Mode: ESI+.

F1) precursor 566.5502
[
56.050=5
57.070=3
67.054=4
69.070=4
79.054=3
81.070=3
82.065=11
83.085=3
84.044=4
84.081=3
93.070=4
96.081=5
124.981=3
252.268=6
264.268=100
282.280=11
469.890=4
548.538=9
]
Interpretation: Lipid: Cer 18:1;O2/18:0 (C36H71NO3, [M+H]+). It comes off at 1.0 min.
Assigned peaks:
- 56.050: C3H6N+
- 69.070: C5H9+
- 82.065: C5H8N+
- 84.044: C4H6NO+
- 96.081: C6H10N+
- 252.268: C17H34N+
- 264.268: C18H34N+
- 282.280: C18H36NO+
- 548.538: C36H70NO2+ (loss of H2O)

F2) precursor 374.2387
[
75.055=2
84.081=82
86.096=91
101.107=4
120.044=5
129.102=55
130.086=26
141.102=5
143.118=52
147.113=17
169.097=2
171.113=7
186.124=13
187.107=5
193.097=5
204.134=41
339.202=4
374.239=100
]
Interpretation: Likely formula C16H31N5O5 ([M+H]+, ion C16H32N5O5+). Class: Polypeptides. (p = 1.00). It comes off at 1.0 min.
Possible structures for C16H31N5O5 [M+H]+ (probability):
- CC(C)CC(NC(=O)CN)C(=O)NCC(=O)NC(CCCCN)C(=O)O (in silico), p=19%
- something else, p=81%
Assigned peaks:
- 84.081: C5H10N+
- 86.096: C5H12N+
- 101.107: C5H13N2+
- 120.044: C7H6NO+
- 129.102: C6H13N2O+
- 130.086: C6H12NO2+
- 141.102: C7H13N2O+
- 143.118: C7H15N2O+
- 147.113: C6H15N2O2+
- 171.113: C8H15N2O2+
- 186.124: C8H16N3O2+ (loss of C8H16N2O3)
- 187.107: C8H15N2O3+ (loss of C8H17N3O2)
- 193.097: C10H13N2O2+ (loss of C6H19N3O3)
- 204.134: C8H18N3O3+ (loss of C8H14N2O2)
- 339.202: C16H27N4O4+ (loss of H2O + NH3)
- 374.239: precursor

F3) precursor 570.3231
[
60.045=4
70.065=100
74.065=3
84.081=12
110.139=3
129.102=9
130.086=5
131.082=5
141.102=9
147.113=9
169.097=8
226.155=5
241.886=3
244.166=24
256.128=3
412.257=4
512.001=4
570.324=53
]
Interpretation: Likely formula C25H43N7O8 ([M+H]+, ion C25H44N7O8+). (p = 0.95). It comes off at 1.1 min.
Possible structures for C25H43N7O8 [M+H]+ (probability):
- CC(NC(=O)C(N)CO)C(=O)N1CCCC1C(=O)NC(C)C(=O)N1CCCC1C(=O)NC(CCCCN)C(=O)O (in silico), p=14%
- something else, p=86%
Assigned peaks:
- 60.045: C2H6NO+
- 70.065: C4H8N+
- 84.081: C5H10N+
- 129.102: C6H13N2O+
- 130.086: C6H12NO2+
- 131.082: C5H11N2O2+
- 141.102: C7H13N2O+
- 147.113: C6H15N2O2+
- 169.097: C8H13N2O2+
- 226.155: C11H20N3O2+
- 244.166: C11H22N3O3+
- 570.324: precursor

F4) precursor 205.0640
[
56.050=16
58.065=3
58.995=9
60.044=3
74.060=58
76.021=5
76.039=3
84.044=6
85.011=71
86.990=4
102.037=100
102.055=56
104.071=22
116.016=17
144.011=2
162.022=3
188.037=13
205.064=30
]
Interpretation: Composition C7H13N2O3S+; not identified further. Class: Carboxylic acids and derivatives. (p = 1.00). It comes off at 1.1 min.
Possible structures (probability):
- Cys-Thr, CC(O)C(NC(=O)C(N)CS)C(=O)O as [M+H-H2O]+, p=6%
- 2-[(2-methyl-1,3-thiazolidine-4-carbonyl)amino]acetic acid, CC1NC(C(=O)NCC(=O)O)CS1 as [M+H]+, p=5%
- something else, p=89%
Assigned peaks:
- 56.050: C3H6N+ (loss of C4H7NO3S)
- 58.995: C2H3S+ (loss of C5H10N2O3)
- 74.060: C3H8NO+ (loss of C4H5NO2S)
- 76.021: C2H6NS+ (loss of C5H7NO3)
- 84.044: C4H6NO+ (loss of C3H7NO2S)
- 85.011: C4H5S+ (loss of C3H8N2O3)
- 86.990: C3H3OS+ (loss of C4H10N2O2)
- 102.037: C4H8NS+ (loss of C3H5NO3)
- 102.055: C4H8NO2+ (loss of C3H5NOS)
- 104.071: C4H10NO2+ (loss of C3H3NOS)
- 116.016: C4H6NOS+ (loss of C3H7NO2)
- 188.037: C7H10NO3S+ (loss of NH3)
- 205.064: precursor

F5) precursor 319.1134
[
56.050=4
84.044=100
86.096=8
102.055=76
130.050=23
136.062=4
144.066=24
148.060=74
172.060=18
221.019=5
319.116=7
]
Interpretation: Composition C12H19N2O8+; not identified further. Class: Carboxylic acids and derivatives. (p = 0.93). It comes off at 1.1 min.
Assigned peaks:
- 84.044: C4H6NO+
- 86.096: C5H12N+
- 102.055: C4H8NO2+
- 130.050: C5H8NO3+ (loss of C7H11NO5)
- 144.066: C6H10NO3+ (loss of C6H9NO5)
- 148.060: C5H10NO4+ (loss of C7H9NO4)
- 172.060: C7H10NO4+ (loss of C5H9NO4)
- 221.019: C9H5N2O5+ (loss of C3H14O3)
- 319.116: precursor

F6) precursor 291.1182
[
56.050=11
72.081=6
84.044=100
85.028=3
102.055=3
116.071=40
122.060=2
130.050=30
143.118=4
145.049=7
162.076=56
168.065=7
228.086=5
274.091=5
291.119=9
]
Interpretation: Level 3: related to the [M+H]+ ion of .gamma.-Glutamyl-L-glutamic Acid, NC(CCC(=O)NC(CCC(=O)O)C(=O)O)C(=O)O, with +CH2 (+14.0157 Da). Formula C11H18N2O7, [M+H]+. Most simply one more CH2 (methylated form or homolog), position undetermined. The link is tentative. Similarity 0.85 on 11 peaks. It comes off at 1.1 min.
Assigned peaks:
- 56.050: C3H6N+
- 84.044: C4H6NO+
- 85.028: C4H5O2+
- 102.055: C4H8NO2+ (loss of C7H11NO5)
- 116.071: C5H10NO2+ (loss of C6H9NO5)
- 130.050: C5H8NO3+ (loss of C6H11NO4)
- 145.049: C6H9O4+ (loss of C5H10N2O3)
- 162.076: C6H12NO4+ (loss of C5H7NO3)
- 168.065: C8H10NO3+ (loss of C3H9NO4)
- 228.086: C10H14NO5+ (loss of CH5NO2)
- 274.091: C11H16NO7+ (loss of NH3)
- 291.119: precursor

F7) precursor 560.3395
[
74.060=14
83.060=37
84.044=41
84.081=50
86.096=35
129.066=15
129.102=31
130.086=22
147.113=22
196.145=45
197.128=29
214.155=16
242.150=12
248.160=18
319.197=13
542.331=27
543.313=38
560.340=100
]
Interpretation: Likely formula C24H45N7O8 ([M+H]+, ion C24H46N7O8+). Class: Carboxylic acids and derivatives. (p = 0.99). It comes off at 1.1 min.
Possible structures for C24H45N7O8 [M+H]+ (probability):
- CC(C)CC(NC(=O)C(N)CCC(N)=O)C(=O)NC(C)C(=O)NC(C(=O)NC(CCCCN)C(=O)O)C(C)O (in silico), p=15%
- something else, p=85%
Assigned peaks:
- 74.060: C3H8NO+
- 83.060: C4H7N2+
- 84.044: C4H6NO+
- 84.081: C5H10N+
- 86.096: C5H12N+
- 129.066: C5H9N2O2+
- 129.102: C6H13N2O+
- 130.086: C6H12NO2+
- 147.113: C6H15N2O2+
- 196.145: C10H18N3O+
- 197.128: C10H17N2O2+
- 214.155: C10H20N3O2+
- 242.150: C11H20N3O3+
- 248.160: C10H22N3O4+
- 319.197: C13H27N4O5+
- 542.331: C24H44N7O7+ (loss of H2O)
- 543.313: C24H43N6O8+ (loss of NH3)
- 560.340: precursor

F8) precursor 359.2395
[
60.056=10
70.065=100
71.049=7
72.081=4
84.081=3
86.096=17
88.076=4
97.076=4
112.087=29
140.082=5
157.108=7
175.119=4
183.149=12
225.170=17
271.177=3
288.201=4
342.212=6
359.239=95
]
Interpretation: Likely formula C15H30N6O4 ([M+H]+, ion C15H31N6O4+). (p = 0.98). It comes off at 1.1 min.
Possible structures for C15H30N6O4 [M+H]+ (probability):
- Arg-Leu-Ala, CC(C)CC(NC(=O)C(N)CCCN=C(N)N)C(=O)NC(C)C(=O)O, p=16%
- Arg-Ile-Ala, CCC(C)C(NC(=O)C(N)CCCN=C(N)N)C(=O)NC(C)C(=O)O, p=9%
- something else, p=75%
Assigned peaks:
- 70.065: C4H8N+
- 71.049: C4H7O+
- 86.096: C5H12N+
- 88.076: C4H10NO+
- 112.087: C5H10N3+
- 140.082: C6H10N3O+
- 157.108: C6H13N4O+
- 175.119: C6H15N4O2+ (loss of C9H16N2O2)
- 183.149: C10H19N2O+ (loss of C5H12N4O3)
- 225.170: C11H21N4O+ (loss of C4H10N2O3)
- 342.212: C15H28N5O4+ (loss of NH3)
- 359.239: precursor

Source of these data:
Organism: Mus musculus
MS platform: Q Exactive
Genotype: wild type
Material: ileum
Extract: 70% methanol
Data set: BAAT knockout mouse metabolome
